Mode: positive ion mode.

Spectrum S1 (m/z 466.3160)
158.0792 241 C7H12NO3+;
209.1301 530 C16H17+;
213.1629 427 C16H21+;
227.1394 330;
227.1777 283;
319.2397 509 C24H31+;
337.2503 967 C24H33O+;
338.2500 351;
359.0247 256;
412.2820 1000 C26H38NO3+ (3 H2O lost)
Identity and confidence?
Tentative: glycocholic acid (C26H43NO6, [M+H]+), CC(CCC(=O)NCC(=O)O)C1CCC2C3C(O)CC4CC(O)CCC4(C)C3CC(O)C12C, or a close isomer. tR 470 s.

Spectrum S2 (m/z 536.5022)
236.2398 44;
250.2520 148 C17H32N+;
252.2691 52;
262.2506 1000 C18H32N+;
263.2556 200;
264.2661 453 C18H34N+;
265.2690 97;
280.2628 158;
281.2649 46;
282.2788 69
Best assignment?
ceramide; Cer 34:2;O2; C34H65NO3; [M+H]+. tR 543 s.

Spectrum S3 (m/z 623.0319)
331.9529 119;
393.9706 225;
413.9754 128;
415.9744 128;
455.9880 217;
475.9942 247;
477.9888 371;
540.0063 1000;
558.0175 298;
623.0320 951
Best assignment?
Unassigned. tR 141 s.

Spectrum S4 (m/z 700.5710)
184.0714 39;
252.2680 136 C17H34N+;
256.2612 30;
264.2662 1000 C18H34N+;
265.2705 178;
266.2738 32;
282.2772 142 C18H36NO+;
283.2808 32;
502.4962 35;
520.5063 76 C34H66NO2+
What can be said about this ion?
Lipid: HexCer 18:1;O2/16:0 (C40H77NO8, [M+H]+). tR 522 s.

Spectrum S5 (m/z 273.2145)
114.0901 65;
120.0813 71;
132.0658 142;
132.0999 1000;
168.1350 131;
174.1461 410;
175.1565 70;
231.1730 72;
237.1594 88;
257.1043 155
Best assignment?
Not annotated. tR 216 s.

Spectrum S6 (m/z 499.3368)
209.1308 185 C16H17+;
227.1421 295 C16H19O+;
317.2268 372;
335.2344 1000 C24H31O+;
336.2390 252;
353.2485 225 C17H37O7+;
410.2666 719 C26H36NO3+ (H11NO4 lost);
411.2708 204;
428.2777 440 C26H38NO4+ (H9NO3 lost);
429.2812 131
Annotation?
Likely formula C26H43NO7 ([M+NH4]+, ion C26H47N2O7+). Likely class: Steroids and steroid derivatives. tR 226 s.

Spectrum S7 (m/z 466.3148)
141.0170 1000 C6H5O4+;
158.0796 180 C7H12NO3+;
199.1468 212 C15H19+;
209.1304 193 C16H17+;
213.1621 181 C16H21+;
227.1432 214;
319.2403 279 C24H31+;
337.2495 430 C24H33O+;
412.2831 519 C26H38NO3+ (3 H2O lost);
413.2860 181
Which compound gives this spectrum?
glycocholic acid, CC(CCC(=O)NCC(=O)O)C1CCC2C3C(O)CC4CC(O)CCC4(C)C3CC(O)C12C or a close isomer (C26H43NO6, [M+H]+). Likely class: Steroids and steroid derivatives. tR 407 s.
Chance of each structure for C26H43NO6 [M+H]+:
glycocholic acid, CC(CCC(=O)NCC(=O)O)C1CCC2C3C(O)CC4CC(O)CCC4(C)C3CC(O)C12C, p=48%
CC(CCC(=O)NCC(=O)O)C1CCC2C3(O)CCC4CC(O)CCC4(C)C3CC(O)C12C, p=8%
none of these, p=44%

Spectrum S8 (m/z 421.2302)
120.9664 21;
141.0869 44 C6H14NaO2+;
146.9799 613 C2H5NaO4P+;
164.9922 23;
203.0418 152 C6H13NaO4P+;
221.0531 510 C6H15NaO5P+;
222.0569 34;
321.1408 885 C12H27NaO6P+;
322.1464 122;
421.2303 1000 precursor
What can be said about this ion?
Likely formula C18H39O7P ([M+Na]+, ion C18H39NaO7P+). Likely class: Organic phosphoric acids and derivatives. tR 530 s.
Chance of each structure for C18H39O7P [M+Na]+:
Tri(butoxyethyl)phosphate, CCCCOCCOP(=O)(OCCOCCCC)OCCOCCCC, p=17%
none of these, p=83%

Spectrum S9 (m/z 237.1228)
103.0536 116 C8H7+;
105.0684 212 C8H9+;
117.0545 133 C5H9O3+;
120.0784 552;
130.0640 142 C9H8N+;
132.0787 1000 C9H10N+;
133.0802 75;
163.1251 71;
192.0991 465 C11H14NO2+ (CH3NO lost);
235.1422 189
Identity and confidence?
Likely formula C12H16N2O3 ([M+H]+, ion C12H17N2O3+). tR 59 s.

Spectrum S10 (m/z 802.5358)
124.9978 15;
146.9796 138 C2H5NaO4P+;
184.0715 1000;
185.0771 35;
597.4844 40 C39H65O4+;
619.4695 172 C41H63O4+;
620.4713 72;
743.4573 60 C41H69NaO8P+ (C3H9N lost);
744.4720 35;
802.5403 65
Identity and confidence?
The ion is C44H78NNaO8P+. Likely class: Glycerophospholipids. tR 560 s.

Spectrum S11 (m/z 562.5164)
250.2506 48 C17H32N+;
252.2664 107 C17H34N+;
253.2675 27;
262.2503 517 C18H32N+;
263.2535 120;
264.2654 1000 C18H34N+;
265.2696 189;
280.2616 76 C18H34NO+;
282.2767 188 C18H36NO+;
283.2821 43
Which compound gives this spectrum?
[M+H]+ of Cer 36:3;O2, C36H67NO3 (rule-based lipid annotation). tR 548 s.

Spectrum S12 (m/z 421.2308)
141.0901 76 C8H13O2+;
146.9783 672;
164.9948 64;
203.0396 160;
221.0530 664 C6H15NaO5P+;
321.0652 45;
321.1422 833 C12H27NaO6P+;
322.1210 58;
322.1487 105;
421.2315 1000 precursor
Annotation?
Likely formula C18H39O7P ([M+Na]+, ion C18H39NaO7P+). tR 3 s.
Chance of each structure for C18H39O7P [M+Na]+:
Tri(butoxyethyl)phosphate, CCCCOCCOP(=O)(OCCOCCCC)OCCOCCCC, p=17%
none of these, p=83%

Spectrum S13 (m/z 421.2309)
141.0865 51 C6H14NaO2+;
146.9796 618 C2H5NaO4P+;
203.0446 170;
221.0539 627;
222.0579 38;
321.1416 938 C12H27NaO6P+;
322.1458 134;
323.1467 23;
419.3083 38;
421.2308 1000 precursor
What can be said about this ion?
Likely formula C18H39O7P ([M+Na]+, ion C18H39NaO7P+). Likely class: Organic phosphoric acids and derivatives. tR 466 s.
Chance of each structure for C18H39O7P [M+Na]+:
Tri(butoxyethyl)phosphate, CCCCOCCOP(=O)(OCCOCCCC)OCCOCCCC, p=17%
none of these, p=83%

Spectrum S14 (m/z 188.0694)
115.0463 116;
116.0570 155;
117.0482 98;
118.0634 1000 C8H8N+ (C3H2O2 lost);
119.0649 143;
142.0658 264;
143.0709 584 C10H9N+•;
144.0785 321 C10H10N+ (CO2 lost);
146.0595 395 C9H8NO+ (C2H2O lost);
170.0565 141
Which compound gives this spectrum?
The ion is C11H10NO2+. tR 42 s.

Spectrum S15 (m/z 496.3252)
106.0486 243 C3H8NO3+;
199.1457 270 C15H19+;
209.1301 357 C16H17+;
213.1621 342 C16H21+;
227.1422 551 C16H19O+;
319.2396 413 C24H31+;
335.2342 480;
337.2502 1000 C24H33O+;
442.2939 645 C27H40NO4+ (3 H2O lost);
443.2951 237
Which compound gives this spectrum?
[M+H]+ of C27H45NO7. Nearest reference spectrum Ser-CA, OC(=O)C(CO)NC(=O)CCC(C)C1CCC2C3C(O)CC4CC(O)CCC4(C)C3CC(O)C12C; the fit is partial, so an isomer is as likely. Compound class: Lipids and lipid-like molecules > Steroids and steroid derivatives. tR 264 s.

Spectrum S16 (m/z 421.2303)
141.0852 41;
146.9799 532 C2H5NaO4P+;
164.9900 21;
203.0435 159 C6H13NaO4P+;
221.0535 562 C6H15NaO5P+;
222.0556 29;
247.0702 15;
321.1411 877 C12H27NaO6P+;
322.1456 102;
421.2297 1000 precursor
Identity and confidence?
The ion is C18H39NaO7P+. Likely class: Organic phosphoric acids and derivatives. tR 564 s.

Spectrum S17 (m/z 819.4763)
146.9811 44;
184.0712 32;
203.0425 20;
221.0518 24;
321.1407 135 C12H27NaO6P+;
322.1485 29;
421.2299 1000;
422.2312 206;
423.2317 35
Annotation?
The ion is C36H78NaO14P2+. Likely class: Organic phosphoric acids and derivatives. tR 569 s.

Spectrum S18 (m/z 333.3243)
122.0821 14;
123.0900 164 C7H11N2+;
124.0961 16;
135.0902 26 C8H11N2+;
136.0955 23;
149.1055 25 C9H13N2+;
318.3028 54;
319.3043 15;
331.2979 12;
333.3239 1000 precursor
What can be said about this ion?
The ion is C22H41N2+. tR 534 s.
Chance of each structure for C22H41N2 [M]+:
N,N-dimethyl-1-pentadecylpyridin-1-ium-4-amine, CCCCCCCCCCCCCCC[n+]1ccc(N(C)C)cc1, p=30%
none of these, p=70%

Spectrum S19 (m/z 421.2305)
146.9792 643;
149.0230 89;
171.1379 330;
172.1419 71;
184.0700 62;
203.0455 223;
221.0537 673 C6H15NaO5P+;
321.1420 1000 C12H27NaO6P+;
322.1455 111;
421.2303 923 precursor
What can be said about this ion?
Likely formula C18H39O7P ([M+Na]+, ion C18H39NaO7P+). Likely class: Organic phosphoric acids and derivatives. tR 442 s.
Chance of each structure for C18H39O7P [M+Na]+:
Tri(butoxyethyl)phosphate, CCCCOCCOP(=O)(OCCOCCCC)OCCOCCCC, p=48%
tris[1-(2-methylpropoxy)ethyl] phosphate, CC(C)COC(C)OP(=O)(OC(C)OCC(C)C)OC(C)OCC(C)C, p=7%
tris[2-(2-methylpropoxy)ethyl] phosphate, CC(C)COCCOP(=O)(OCCOCC(C)C)OCCOCC(C)C, p=7%
none of these, p=38%

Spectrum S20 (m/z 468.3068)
209.1322 88;
213.1617 82 C16H21+;
227.1418 119 C16H19O+;
296.2924 224 C19H38NO+;
319.2401 115;
327.2869 1000 C20H39O3+;
328.2912 217;
337.2490 158 C17H38O4P+;
412.2810 135 C19H43NO6P+ (C3H4O lost);
414.2928 86 C19H45NO6P+ (C3H2O lost)
Best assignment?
Level 3: LPE 17:0 | C22H46NO7P | [M+H]+. tR 367 s.

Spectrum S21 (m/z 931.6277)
319.2410 53 C24H31+;
337.2509 181 C24H33O+;
412.2813 1000 C26H38NO3+;
413.2869 334;
430.2930 562 C26H40NO4+;
431.2959 157;
446.2838 54;
448.3034 150 C26H42NO5+;
462.2831 60;
466.3141 99 C26H44NO6+
What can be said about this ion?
The ion is C52H87N2O12+. Likely class: Steroids and steroid derivatives. tR 242 s.
Chance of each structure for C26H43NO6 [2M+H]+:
glycocholic acid, CC(CCC(=O)NCC(=O)O)C1CCC2C3C(O)CC4CC(O)CCC4(C)C3CC(O)C12C, p=30%
none of these, p=70%

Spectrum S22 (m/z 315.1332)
185.0691 273 C11H9N2O+;
211.0856 1000 C13H11N2O+;
212.0876 151;
213.0652 85 C12H9N2O2+;
239.0804 850 C14H11N2O2+ (C3H8O2 lost);
240.0831 151;
247.0870 94;
265.0968 91;
283.1062 844 C16H15N2O3+ (CH4O lost);
284.1103 162
What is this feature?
Likely formula C17H18N2O4 ([M+H]+, ion C17H19N2O4+). Likely class: Harmala alkaloids. tR 179 s.
Chance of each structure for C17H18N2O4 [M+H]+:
COC(CC(=O)c1nccc2c1[nH]c1ccccc12)C(O)CO (in silico), p=13%
none of these, p=87%

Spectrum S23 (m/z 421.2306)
141.0867 33;
146.9792 533;
203.0428 173 C6H13NaO4P+;
221.0531 476 C6H15NaO5P+;
222.0590 63;
321.0703 42;
321.1410 937 C12H27NaO6P+;
322.1464 130;
419.3133 51;
421.2292 1000 precursor
Identity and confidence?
Likely formula C18H39O7P ([M+Na]+, ion C18H39NaO7P+). Likely class: Organic phosphoric acids and derivatives. tR 502 s.
Chance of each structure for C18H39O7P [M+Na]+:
Tri(butoxyethyl)phosphate, CCCCOCCOP(=O)(OCCOCCCC)OCCOCCCC, p=17%
none of these, p=83%

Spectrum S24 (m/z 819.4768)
146.9797 38;
184.0719 210 C9H12O4+•;
185.0764 12;
203.0472 18;
221.0516 13;
321.1421 158;
322.1446 13;
421.2297 1000;
422.2312 181;
423.2343 34
Which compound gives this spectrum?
The ion is C36H78NaO14P2+. Likely class: Organic phosphoric acids and derivatives. tR 535 s.

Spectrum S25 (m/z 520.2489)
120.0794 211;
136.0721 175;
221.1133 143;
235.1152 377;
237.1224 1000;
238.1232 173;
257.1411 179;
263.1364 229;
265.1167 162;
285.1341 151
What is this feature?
Unassigned. tR 230 s.

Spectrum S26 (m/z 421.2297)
141.0883 47 C6H14NaO2+;
146.9794 518 C2H5NaO4P+;
164.9920 20;
203.0419 144 C6H13NaO4P+;
221.0530 480 C6H15NaO5P+;
222.0582 36;
321.1406 817 C12H27NaO6P+;
322.1442 97;
419.3082 17;
421.2290 1000 precursor
What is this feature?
Likely formula C18H39O7P ([M+Na]+, ion C18H39NaO7P+). Likely class: Organic phosphoric acids and derivatives. tR 531 s.
Chance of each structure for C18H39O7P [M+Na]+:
Tri(butoxyethyl)phosphate, CCCCOCCOP(=O)(OCCOCCCC)OCCOCCCC, p=17%
none of these, p=83%

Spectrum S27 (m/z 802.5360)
146.9798 495 C2H5NaO4P+;
184.0708 1000;
313.2727 71 C19H37O3+;
597.4788 103;
619.4703 549 C41H63O4+;
620.4684 198 C35H68NNaO4P+;
621.4716 45;
743.4604 222 C41H69NaO8P+ (C3H9N lost);
744.4734 89;
802.5322 239 precursor
What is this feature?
The ion is C44H78NNaO8P+. Likely class: Glycerophospholipids. tR 589 s.

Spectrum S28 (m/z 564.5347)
252.2699 178;
262.2528 770;
263.2540 243;
264.2652 1000 C18H34N+;
265.2737 304;
282.2780 187 C18H36NO+;
494.2731 83;
561.5157 83;
562.5129 495;
564.5383 135
Identity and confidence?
Level 3: Cer 36:2;O2 | C36H69NO3 | [M+H]+. tR 573 s.

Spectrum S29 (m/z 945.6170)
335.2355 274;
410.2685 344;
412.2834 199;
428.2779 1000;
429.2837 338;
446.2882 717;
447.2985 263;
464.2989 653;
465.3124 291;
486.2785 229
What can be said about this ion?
Unassigned. tR 265 s.

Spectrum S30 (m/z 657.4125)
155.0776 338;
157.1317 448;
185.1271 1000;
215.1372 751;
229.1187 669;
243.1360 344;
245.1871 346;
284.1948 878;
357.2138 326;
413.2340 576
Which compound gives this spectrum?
No confident match or formula. tR 229 s.

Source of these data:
Source given for the study: animalia
Mass spectrometer: maXis
Preparation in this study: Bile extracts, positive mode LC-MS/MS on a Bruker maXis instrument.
Method: positive mode LC-MS/MS, maXis
Material: bile
Study: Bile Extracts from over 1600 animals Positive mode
